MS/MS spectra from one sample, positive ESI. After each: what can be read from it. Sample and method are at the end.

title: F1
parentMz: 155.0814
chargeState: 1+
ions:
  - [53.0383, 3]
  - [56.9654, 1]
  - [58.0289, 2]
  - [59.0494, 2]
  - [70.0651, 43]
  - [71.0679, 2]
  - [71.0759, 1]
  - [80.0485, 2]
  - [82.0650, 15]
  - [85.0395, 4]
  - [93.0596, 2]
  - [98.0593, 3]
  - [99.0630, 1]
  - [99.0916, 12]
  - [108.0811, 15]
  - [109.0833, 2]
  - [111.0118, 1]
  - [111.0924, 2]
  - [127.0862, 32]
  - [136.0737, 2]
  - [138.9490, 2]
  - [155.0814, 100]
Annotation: Composition C7H11N2O2+; not identified further. Class: Carboxylic acids and derivatives. Possibly formed in the source. tR 2.9 min.
Assigned peaks: 53.0383 C4H5+ loss of C3H6N2O2; 70.0651 C4H8N+ loss of C3H3NO2; 80.0485 C5H6N+ loss of C2H5NO2; 82.0650 C5H8N+ loss of C2H3NO2; 85.0395 C3H5N2O+ loss of C4H6O; 98.0593 C5H8NO+ loss of C2H3NO; 99.0916 C5H11N2+ loss of C2O2; 127.0862 C6H11N2O+ loss of CO; 155.0814 C7H11N2O2+ (precursor)

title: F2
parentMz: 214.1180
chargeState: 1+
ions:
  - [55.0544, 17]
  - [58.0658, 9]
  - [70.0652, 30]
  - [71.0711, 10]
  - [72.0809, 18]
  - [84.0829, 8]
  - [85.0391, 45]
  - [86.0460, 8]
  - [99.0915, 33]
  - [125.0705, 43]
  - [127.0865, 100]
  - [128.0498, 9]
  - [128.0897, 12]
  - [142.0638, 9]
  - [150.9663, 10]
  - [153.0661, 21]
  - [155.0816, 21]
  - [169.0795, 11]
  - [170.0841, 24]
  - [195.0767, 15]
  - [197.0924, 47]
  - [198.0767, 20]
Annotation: Composition C9H16N3O3+; not identified further. tR 3.0 min.
Assigned peaks: 55.0544 C4H7+ loss of C5H9N3O3; 58.0658 C3H8N+ loss of C6H8N2O3; 70.0652 C4H8N+ loss of C5H8N2O3; 72.0809 C4H10N+ loss of C5H6N2O3; 85.0391 C3H5N2O+ loss of C6H11NO2; 99.0915 C5H11N2+ loss of C4H5NO3; 125.0705 C6H9N2O+ loss of C3H7NO2; 127.0865 C6H11N2O+ loss of C3H5NO2; 153.0661 C7H9N2O2+ loss of C2H7NO; 155.0816 C7H11N2O2+ loss of C2H5NO; 197.0924 C9H13N2O3+ loss of NH3
Chance of each structure for C9H15N3O3 [M+H]+: 16% 2-[(2S,5S)-3,6-dioxo-5-propan-2-ylpiperazin-2-yl]acetamide, CC(C)C1NC(=O)C(CC(N)=O)NC1=O (in silico); 11% 3-amino-4-[(2S)-2-formylpyrrolidin-1-yl]-4-oxobutanamide, NC(=O)CC(N)C(=O)N1CCCC1C=O; 73% none of these

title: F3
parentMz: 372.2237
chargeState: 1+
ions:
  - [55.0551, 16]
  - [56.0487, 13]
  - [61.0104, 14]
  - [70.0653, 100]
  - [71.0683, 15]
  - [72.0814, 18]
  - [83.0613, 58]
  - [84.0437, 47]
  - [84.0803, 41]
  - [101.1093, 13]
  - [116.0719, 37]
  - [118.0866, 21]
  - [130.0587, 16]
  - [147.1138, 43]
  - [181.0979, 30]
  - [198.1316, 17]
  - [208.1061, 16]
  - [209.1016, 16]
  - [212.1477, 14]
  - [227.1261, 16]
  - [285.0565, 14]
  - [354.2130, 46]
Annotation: Composition C16H30N5O5+; not identified further. tR 2.9 min.
Assigned peaks: 55.0551 C4H7+; 56.0487 C3H6N+; 70.0653 C4H8N+; 72.0814 C4H10N+; 83.0613 C4H7N2+; 84.0437 C4H6NO+; 84.0803 C5H10N+; 118.0866 C5H12NO2+; 181.0979 C9H13N2O2+ loss of C7H17N3O3; 227.1261 C10H17N3O3+•; 354.2130 C16H28N5O4+ loss of H2O
Chance of each structure for C16H29N5O5 [M+H]+: 5% prolylglutaminyllysine, NCCCCC(NC(=O)C(CCC(N)=O)NC(=O)C1CCCN1)C(=O)O; 4% Gln-Lys-Pro, NCCCCC(NC(=O)C(N)CCC(N)=O)C(=O)N1CCCC1C(=O)O; 3% Pro-Lys-Gln, NCCCCC(NC(=O)C1CCCN1)C(=O)NC(CCC(N)=O)C(=O)O; 88% none of these

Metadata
Organism or sample type: Pseudomonas aeruginosa
Acquired on: timsTOF Pro
Material: bacterial cell pellet
Extract: methanol
Medium: LB medium
Time: grown to OD600 about 2
Method: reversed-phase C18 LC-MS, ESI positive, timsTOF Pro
Strain: isolate CH4681
Study: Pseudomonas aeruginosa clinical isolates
Tags: Pseudomonas aeruginosa
